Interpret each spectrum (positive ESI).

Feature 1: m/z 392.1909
235.133 : 999 [C14H19O3+], 253.143 : 579 [C14H21O4+], 217.122 : 557 [C14H17O2+], 93.070 : 539 [C7H9+], 121.065 : 477 [C8H9O+], 147.117 : 296 [C11H15+], 81.070 : 287 [C6H9+], 105.070 : 287 [C8H9+], 79.055 : 279 [C6H7+], 107.086 : 271 [C8H11+], 120.081 : 259, 175.112 : 228 [C12H15O+], 189.127 : 226 [C13H17O+], 207.139 : 205 [C13H19O2+], 171.117 : 192 [C13H15+], 227.084 : 182, 109.065 : 152 [C7H9O+], 99.044 : 146 [C5H7O2+], 199.112 : 146 [C14H15O+], 86.097 : 143, 91.055 : 140 [C7H7+], 95.086 : 135 [C7H11+], 95.049 : 129 [C6H7O+], 346.157 : 125, 193.122 : 121 [C12H17O2+], 119.086 : 113 [C9H11+], 135.081 : 113 [C9H11O+], 133.101 : 109 [C10H13+]
Which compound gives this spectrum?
The ion is C17H30NO9+. Confidence 0.98. CE 27.5.

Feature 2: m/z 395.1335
175.076 : 999 [C11H11O2+], 187.075 : 792 [C12H11O2+], 189.091 : 559 [C12H13O2+], 177.091 : 460 [C11H13O2+], 137.060 : 422 [C8H9O2+], 227.106 : 400 [C15H15O2+], 255.102 : 389 [C16H15O3+], 201.091 : 375 [C13H13O2+], 85.029 : 321 [C4H5O2+], 160.052 : 291 [C10H8O2+•], 129.070 : 281 [C10H9+], 157.065 : 262 [C11H9O+], 195.080 : 246 [C14H11O+], 145.065 : 231 [C10H9O+], 273.112 : 230 [C16H17O4+], 117.070 : 226 [C9H9+], 231.102 : 223 [C14H15O3+], 87.008 : 218 [C3H3O3+], 213.090 : 217 [C14H13O2+], 167.086 : 215 [C13H11+], 115.054 : 214 [C9H7+], 131.050 : 184 [C9H7O+], 169.064 : 183 [C12H9O+], 103.055 : 153 [C8H7+], 141.070 : 151 [C11H9+], 81.034 : 148 [C5H5O+], 203.107 : 144 [C13H15O2+], 199.076 : 140 [C13H11O2+]
Best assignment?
The ion is C19H23O9+. Confidence 0.99. CE 27.5.

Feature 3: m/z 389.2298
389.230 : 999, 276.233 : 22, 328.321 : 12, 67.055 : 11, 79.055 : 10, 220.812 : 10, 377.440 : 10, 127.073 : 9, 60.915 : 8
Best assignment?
No confident match or formula. CE 27.5.

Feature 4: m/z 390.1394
85.029 : 999 [C4H5O2+], 127.039 : 794 [C6H7O3+], 145.050 : 400 [C6H9O4+], 109.029 : 370 [C6H5O2+], 97.029 : 357 [C5H5O2+], 81.034 : 315 [C5H5O+], 69.034 : 305 [C4H5O+], 87.008 : 295 [C3H3O3+], 159.029 : 277 [C6H7O5+], 105.019 : 275 [C3H5O4+], 231.050 : 169 [C9H11O7+], 99.045 : 149 [C5H7O2+], 55.019 : 121 [C3H3O+], 108.045 : 102, 73.029 : 85 [C3H5O2+], 53.039 : 79 [C4H5+], 61.029 : 67 [C2H5O2+], 71.050 : 65 [C4H7O+], 57.034 : 56 [C3H5O+], 126.055 : 55, 91.055 : 48 [C7H7+], 147.044 : 48 [C9H7O2+], 148.048 : 44, 117.018 : 42 [C4H5O4+], 129.018 : 42 [C5H5O4+], 213.039 : 41 [C9H9O6+], 221.985 : 41, 137.060 : 40 [C8H9O2+]
What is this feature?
C16H24NO10+; most likely C16H20O10 as [M+NH4]+. No structure assigned. Class: Organooxygen compounds. Confidence 0.98. CE 27.5.

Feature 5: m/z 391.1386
227.107 : 999 [C15H15O2+], 201.091 : 922 [C13H13O2+], 269.117 : 203 [C17H17O3+], 287.128 : 198 [C17H19O4+], 199.112 : 166 [C14H15O+], 157.065 : 86 [C11H9O+], 97.065 : 83 [C6H9O+], 155.086 : 76 [C12H11+], 129.070 : 73 [C10H9+], 225.092 : 73 [C15H13O2+], 241.123 : 72 [C16H17O2+], 185.060 : 69 [C12H9O2+], 145.065 : 67 [C10H9O+], 171.080 : 64 [C12H11O+], 149.023 : 62 [C8H5O3+], 184.088 : 61, 170.073 : 52, 153.070 : 51 [C12H9+], 228.109 : 44, 209.096 : 42 [C15H13O+], 202.095 : 40, 143.085 : 39, 147.044 : 38, 81.071 : 37, 107.049 : 36, 183.081 : 35, 67.055 : 34, 105.070 : 32
What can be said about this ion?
Ion formula probably C20H23O8+. Confidence 0.76. CE 27.5.

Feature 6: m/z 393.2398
155.010 : 999 [C3H8O5P+], 98.985 : 692 [H4O4P+], 57.071 : 408 [C4H9+], 71.086 : 297 [C5H11+], 95.086 : 245 [C7H11+], 81.071 : 203 [C6H9+], 109.102 : 170 [C8H13+], 83.086 : 155 [C6H11+], 67.055 : 152 [C5H7+], 85.102 : 132 [C6H13+], 123.117 : 96 [C9H15+], 69.071 : 86 [C5H9+], 55.055 : 57 [C4H7+], 57.034 : 50 [C3H5O+], 239.238 : 49 [C16H31O+], 79.055 : 45 [C6H7+], 97.102 : 41 [C7H13+], 119.086 : 41 [C9H11+], 297.967 : 32, 312.936 : 30, 95.050 : 29, 313.151 : 28, 53.003 : 27, 153.966 : 27
What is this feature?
The ion is C19H38O6P+. Confidence 1.00. CE 27.5.
Candidates for C19H37O6P [M+H]+, with the chance of each: 0.30 CPA(16:0/0:0), CCCCCCCCCCCCCCCC(=O)OCC1COP(=O)(O)O1 | 0.70 something else

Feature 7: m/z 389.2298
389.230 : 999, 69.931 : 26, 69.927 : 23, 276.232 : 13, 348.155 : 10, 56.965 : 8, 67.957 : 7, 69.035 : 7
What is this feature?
No annotation. CE 27.5.

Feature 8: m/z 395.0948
395.095 : 999 [C16H20NaO10+ precursor], 351.105 : 514 [C15H20NaO8+ (loss of CO2)], 309.094 : 67 [C13H18NaO7+ (loss of C3H2O3)], 271.043 : 41 [C9H12NaO8+], 227.053 : 39 [C8H12NaO6+], 107.049 : 26 [C7H7O+], 147.043 : 25, 70.066 : 18, 72.081 : 18, 333.096 : 18, 84.081 : 17, 56.966 : 16, 352.109 : 15, 86.097 : 13, 91.055 : 13, 93.070 : 12, 69.034 : 11, 212.808 : 11, 267.053 : 11
Identity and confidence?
C16H20NaO10+; most likely C16H20O10 as [M+Na]+. No structure assigned. Class: Organooxygen compounds. Confidence 0.95. CE 27.5.
Candidates for C16H20O10 [M+Na]+, with the chance of each: 0.11 O=C(O)CC(=O)OCC1OC(Oc2ccccc2CO)C(O)C(O)C1O (in silico) | 0.89 something else

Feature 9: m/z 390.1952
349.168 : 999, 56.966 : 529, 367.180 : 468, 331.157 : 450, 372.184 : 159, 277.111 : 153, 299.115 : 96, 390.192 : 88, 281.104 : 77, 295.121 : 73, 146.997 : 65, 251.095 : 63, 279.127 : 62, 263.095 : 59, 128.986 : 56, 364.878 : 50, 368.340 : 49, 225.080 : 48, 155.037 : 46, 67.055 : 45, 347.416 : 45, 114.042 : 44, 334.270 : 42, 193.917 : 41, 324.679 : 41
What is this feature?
Unknown. CE 27.5.

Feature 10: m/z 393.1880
393.188 : 999 [C19H30NaO7+ precursor], 203.053 : 296 [C6H12NaO6+], 213.125 : 52 [C13H18NaO+], 201.091 : 15 [C13H13O2+], 85.029 : 13 [C4H5O2+], 93.071 : 13 [C7H9+], 67.055 : 12 [C5H7+], 69.071 : 11, 81.070 : 11, 202.094 : 11, 289.135 : 11, 79.055 : 10, 91.055 : 10, 227.106 : 10, 105.070 : 9, 119.086 : 9, 95.086 : 8, 55.055 : 7, 81.034 : 7, 95.050 : 7, 105.019 : 7, 121.065 : 7, 123.045 : 7, 181.066 : 7, 190.058 : 7, 229.113 : 7
What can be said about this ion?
C19H30NaO7+; most likely C19H30O7 as [M+Na]+. No structure assigned. Confidence 0.95. CE 27.5.

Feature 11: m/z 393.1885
393.188 : 999 [C19H30NaO7+ precursor], 203.053 : 399 [C6H12NaO6+], 213.125 : 60 [C13H18NaO+], 221.081 : 19 [C12H13O4+], 91.055 : 14, 201.038 : 14, 95.086 : 13, 81.070 : 12, 85.029 : 11, 185.133 : 11, 93.071 : 9, 97.029 : 9, 109.102 : 9, 231.139 : 9, 105.070 : 8
What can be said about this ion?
C19H30NaO7+; most likely C19H30O7 as [M+Na]+. No structure assigned. Confidence 0.97. CE 27.5.

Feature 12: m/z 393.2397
155.010 : 999 [C3H8O5P+], 98.985 : 702 [H4O4P+], 57.071 : 345 [C4H9+], 71.086 : 260 [C5H11+], 95.086 : 239 [C7H11+], 81.071 : 179 [C6H9+], 67.055 : 166 [C5H7+], 85.102 : 154 [C6H13+], 109.102 : 121 [C8H13+], 83.086 : 107 [C6H11+], 69.071 : 90 [C5H9+], 97.102 : 61 [C7H13+], 55.055 : 60 [C4H7+], 239.237 : 59 [C16H31O+], 123.117 : 57 [C9H15+], 57.034 : 45 [C3H5O+], 93.070 : 27, 116.995 : 24, 119.086 : 23, 79.055 : 20, 319.265 : 20
What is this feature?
The ion is C19H38O6P+. Class: Glycerophospholipids. Confidence 1.00. CE 27.5.
Candidates for C19H37O6P [M+H]+, with the chance of each: 0.30 CPA(16:0/0:0), CCCCCCCCCCCCCCCC(=O)OCC1COP(=O)(O)O1 | 0.70 something else

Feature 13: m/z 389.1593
123.044 : 999 [C7H7O2+], 193.086 : 479 [C11H13O3+], 151.039 : 419 [C8H7O3+], 139.039 : 348 [C7H7O3+], 147.044 : 320 [C9H7O2+], 345.133 : 277 [C19H21O6+ (loss of C2H4O)], 181.050 : 258 [C9H9O4+], 177.055 : 251 [C10H9O3+], 165.055 : 221 [C9H9O3+], 219.101 : 193 [C13H15O3+], 389.160 : 186 [C21H25O7+ precursor], 371.150 : 176 [C21H23O6+ (loss of H2O)], 173.060 : 158 [C11H9O2+], 209.081 : 154 [C11H13O4+], 207.066 : 133 [C11H11O4+], 329.101 : 131 [C18H17O6+ (loss of C3H8O)], 137.060 : 120 [C8H9O2+], 55.019 : 115 [C3H3O+], 161.060 : 104 [C10H9O2+], 119.049 : 87 [C8H7O+], 91.055 : 77 [C7H7+], 167.070 : 77 [C9H11O3+], 131.049 : 68 [C9H7O+], 303.087 : 65 [C16H15O6+ (loss of C5H10O)], 191.070 : 59 [C11H11O3+], 95.050 : 58 [C6H7O+], 291.086 : 57 [C15H15O6+ (loss of C6H10O)], 85.029 : 56 [C4H5O2+]
Identity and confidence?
The ion is C21H25O7+. Confidence 0.98. CE 27.5.

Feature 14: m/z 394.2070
85.029 : 999 [C4H5O2+], 105.019 : 728 [C3H5O4+], 127.039 : 582 [C6H7O3+], 87.008 : 450 [C3H3O3+], 97.029 : 424 [C5H5O2+], 69.071 : 422 [C5H9+], 145.050 : 422 [C6H9O4+], 69.034 : 335 [C4H5O+], 81.034 : 226 [C5H5O+], 109.029 : 214 [C6H5O2+], 231.050 : 179, 99.044 : 133 [C5H7O2+], 159.029 : 95 [C6H7O5+], 69.991 : 87, 55.055 : 78 [C4H7+], 73.029 : 71 [C3H5O2+], 55.019 : 70 [C3H3O+], 249.061 : 64 [C9H13O8+], 53.039 : 63 [C4H5+], 71.050 : 57 [C4H7O+], 69.995 : 54, 111.117 : 53 [C8H15+], 61.029 : 50 [C2H5O2+], 95.086 : 42 [C7H11+], 353.107 : 33, 57.034 : 32, 108.045 : 32, 189.039 : 32
What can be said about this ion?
C17H32NO9+; most likely C17H28O9 as [M+NH4]+. No structure assigned. Confidence 0.99. CE 27.5.
Candidates for C17H28O9 [M+NH4]+, with the chance of each: 0.14 C=CCCCCCCOC1OC(COC(=O)CC(=O)O)C(O)C(O)C1O (in silico) | 0.86 something else

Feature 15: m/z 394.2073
85.029 : 999 [C4H5O2+], 127.039 : 685 [C6H7O3+], 105.019 : 672 [C3H5O4+], 87.008 : 393 [C3H3O3+], 69.034 : 382 [C4H5O+], 97.029 : 358 [C5H5O2+], 145.050 : 356 [C6H9O4+], 69.071 : 304 [C5H9+], 109.029 : 256 [C6H5O2+], 81.034 : 243 [C5H5O+], 231.050 : 208, 159.029 : 145 [C6H7O5+], 99.045 : 134 [C5H7O2+], 55.019 : 90 [C3H3O+], 73.029 : 67 [C3H5O2+], 61.029 : 62 [C2H5O2+], 53.039 : 61 [C4H5+], 57.034 : 56 [C3H5O+], 71.050 : 53 [C4H7O+], 249.060 : 50 [C9H13O8+], 55.055 : 49 [C4H7+], 111.117 : 40 [C8H15+], 129.019 : 33, 68.998 : 32, 108.045 : 31, 189.040 : 28, 69.994 : 27, 117.019 : 26
Annotation?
C17H32NO9+; most likely C17H28O9 as [M+NH4]+. No structure assigned. Confidence 0.99. CE 27.5.
Candidates for C17H28O9 [M+NH4]+, with the chance of each: 0.14 C=CCCCCCCOC1OC(COC(=O)CC(=O)O)C(O)C(O)C1O (in silico) | 0.86 something else

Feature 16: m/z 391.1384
137.060 : 999 [C8H9O2+], 253.086 : 340 [C16H13O3+], 161.060 : 285 [C10H9O2+], 273.112 : 253 [C16H17O4+], 311.091 : 198 [C18H15O5+ (loss of C2H8O3)], 285.112 : 173 [C17H17O4+], 341.102 : 145 [C19H17O6+ (loss of CH6O2)], 181.064 : 122 [C13H9O+], 225.090 : 119 [C15H13O2+], 149.060 : 117 [C9H9O2+], 165.070 : 91 [C13H9+], 221.059 : 89, 149.023 : 87 [C8H5O3+], 391.143 : 87 [C20H23O8+ precursor], 355.118 : 82 [C20H19O6+ (loss of 2 H2O)], 373.128 : 82 [C20H21O7+ (loss of H2O)], 153.070 : 79 [C12H9+], 210.068 : 78, 315.086 : 76 [C17H15O6+ (loss of C3H8O2)], 122.036 : 75, 241.085 : 75 [C15H13O3+], 325.107 : 71 [C19H17O5+ (loss of CH6O3)], 361.127 : 70 [C19H21O7+ (loss of CH2O)], 222.068 : 67, 213.090 : 64 [C14H13O2+], 299.092 : 60 [C17H15O5+ (loss of C3H8O3)], 251.070 : 59, 197.060 : 58 [C13H9O2+]
Best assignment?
C20H23O8+; most likely C20H22O8 as [M+H]+. No structure assigned. Confidence 0.73. CE 27.5.
Candidates for C20H22O8 [M+H]+, with the chance of each: 0.13 COc1cc(C2Oc3c(OC)cc(C(=O)C(O)CO)cc3C2CO)ccc1O | 0.87 something else

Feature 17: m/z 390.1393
85.029 : 999 [C4H5O2+], 127.039 : 757 [C6H7O3+], 145.050 : 474 [C6H9O4+], 97.029 : 457 [C5H5O2+], 109.029 : 386 [C6H5O2+], 87.008 : 378 [C3H3O3+], 105.019 : 334 [C3H5O4+], 69.034 : 333 [C4H5O+], 81.034 : 305 [C5H5O+], 159.029 : 291 [C6H7O5+], 99.044 : 169 [C5H7O2+], 231.050 : 131 [C9H11O7+], 55.019 : 128 [C3H3O+], 73.029 : 122 [C3H5O2+], 108.045 : 112, 53.039 : 109 [C4H5+], 61.029 : 81 [C2H5O2+], 57.034 : 76 [C3H5O+], 71.050 : 59 [C4H7O+], 68.998 : 58 [C3HO2+], 117.018 : 57 [C4H5O4+], 126.055 : 52, 248.076 : 47 [C9H14NO7+], 129.018 : 42 [C5H5O4+], 147.029 : 40 [C5H7O5+], 230.066 : 39, 233.081 : 39, 91.040 : 34
Which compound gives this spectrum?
C16H24NO10+; most likely C16H20O10 as [M+NH4]+. No structure assigned. Confidence 0.99. CE 27.5.

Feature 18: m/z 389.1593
181.050 : 999 [C9H9O4+], 209.081 : 519 [C11H13O4+], 177.055 : 394 [C10H9O3+], 55.019 : 363 [C3H3O+], 389.160 : 332 [C21H25O7+ precursor], 137.060 : 305 [C8H9O2+], 167.070 : 217 [C9H11O3+], 131.049 : 181 [C9H7O+], 103.055 : 166 [C8H7+], 175.076 : 143 [C11H11O2+], 149.060 : 120 [C9H9O2+], 65.039 : 103 [C5H5+], 123.044 : 98 [C7H7O2+], 171.065 : 90 [C8H11O4+], 189.091 : 85 [C12H13O2+], 163.076 : 83 [C10H11O2+], 157.065 : 77 [C11H9O+], 371.149 : 76 [C21H23O6+ (loss of H2O)], 85.029 : 74 [C4H5O2+], 107.049 : 72 [C7H7O+], 217.085 : 71, 95.050 : 66 [C6H7O+], 129.070 : 64 [C10H9+], 151.039 : 61 [C8H7O3+], 110.037 : 57, 277.086 : 57 [C18H13O3+], 339.122 : 50, 121.065 : 46 [C8H9O+]
Annotation?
C21H25O7+; most likely C21H24O7 as [M+H]+. No structure assigned. Class: Furanoid lignans. Confidence 0.75. CE 27.5.
Candidates for C21H24O7 [M+H]+, with the chance of each: 0.12 Medioresil, COc1cc(C2OCC3C(c4cc(OC)c(O)c(OC)c4)OCC23)ccc1O | 0.11 COc1cc(CC2COCC2C(=O)c2cc(OC)c(O)c(OC)c2)ccc1O (in silico) | 0.77 something else

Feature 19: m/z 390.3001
390.300 : 999 [C24H40NO3+ precursor], 276.232 : 362 [C18H30NO+], 69.071 : 37 [C5H9+], 73.029 : 34 [C3H5O2+], 134.060 : 30 [C8H8NO+], 164.107 : 30 [C10H14NO+], 148.076 : 28 [C9H10NO+], 162.092 : 25 [C10H12NO+], 73.066 : 21 [C4H9O+], 122.097 : 20 [C8H12N+], 107.073 : 19, 93.058 : 18, 277.235 : 18, 234.185 : 12, 234.222 : 12, 132.081 : 11, 55.019 : 10, 120.081 : 10, 55.055 : 9, 70.008 : 9, 108.045 : 9, 328.321 : 9, 70.004 : 8, 86.097 : 8, 106.065 : 8, 130.065 : 8, 134.097 : 8, 367.180 : 8
Annotation?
The ion is C24H40NO3+. Confidence 0.94. CE 27.5.

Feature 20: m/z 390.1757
228.123 : 999 [C11H18NO4+], 140.071 : 807 [C7H10NO2+], 122.060 : 383 [C7H8NO+], 85.029 : 169 [C4H5O2+], 154.086 : 138 [C8H12NO2+], 69.034 : 103 [C4H5O+], 94.066 : 101 [C6H8N+], 210.112 : 96 [C11H16NO3+], 97.029 : 72 [C5H5O2+], 110.061 : 65 [C6H8NO+], 142.086 : 62 [C7H12NO2+], 136.076 : 58 [C8H10NO+], 81.034 : 53 [C5H5O+], 124.076 : 48 [C7H10NO+], 164.107 : 46 [C10H14NO+], 67.055 : 36, 69.071 : 35, 123.044 : 31, 163.039 : 30, 237.029 : 30, 138.092 : 29, 192.103 : 28, 87.044 : 27, 112.076 : 26, 182.118 : 26, 139.075 : 25, 127.040 : 23, 147.080 : 23
What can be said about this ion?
C17H28NO9+; most likely C17H27NO9 as [M+H]+. No structure assigned. Confidence 0.95. CE 27.5.

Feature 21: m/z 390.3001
390.300 : 999 [C24H40NO3+ precursor], 276.232 : 384 [C18H30NO+], 69.071 : 41 [C5H9+], 73.029 : 35 [C3H5O2+], 164.107 : 34 [C10H14NO+], 148.076 : 29 [C9H10NO+], 134.060 : 27 [C8H8NO+], 162.091 : 25 [C10H12NO+], 73.066 : 24 [C4H9O+], 122.097 : 24 [C8H12N+], 107.073 : 22, 93.058 : 20, 234.222 : 18 [C16H28N+], 234.186 : 16 [C15H24NO+], 55.055 : 13, 258.222 : 13, 132.081 : 12, 55.018 : 11, 277.236 : 11, 108.044 : 10, 120.081 : 10, 130.065 : 10, 70.066 : 9, 86.097 : 9, 134.097 : 9, 328.320 : 9, 106.065 : 8, 367.180 : 8
Annotation?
The ion is C24H40NO3+. Confidence 0.94. CE 27.5.

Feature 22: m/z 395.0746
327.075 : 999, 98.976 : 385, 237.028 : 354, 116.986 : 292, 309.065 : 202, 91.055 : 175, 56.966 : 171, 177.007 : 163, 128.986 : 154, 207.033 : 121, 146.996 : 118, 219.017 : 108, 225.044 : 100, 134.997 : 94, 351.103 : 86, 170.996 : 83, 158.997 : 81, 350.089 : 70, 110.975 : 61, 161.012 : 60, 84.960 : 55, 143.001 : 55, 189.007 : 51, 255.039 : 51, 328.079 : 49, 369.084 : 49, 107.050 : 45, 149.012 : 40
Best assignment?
Not annotated. CE 27.5.

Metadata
Species named by the depositors: Indigofera bungeana
Acquired on: Q Exactive
Title: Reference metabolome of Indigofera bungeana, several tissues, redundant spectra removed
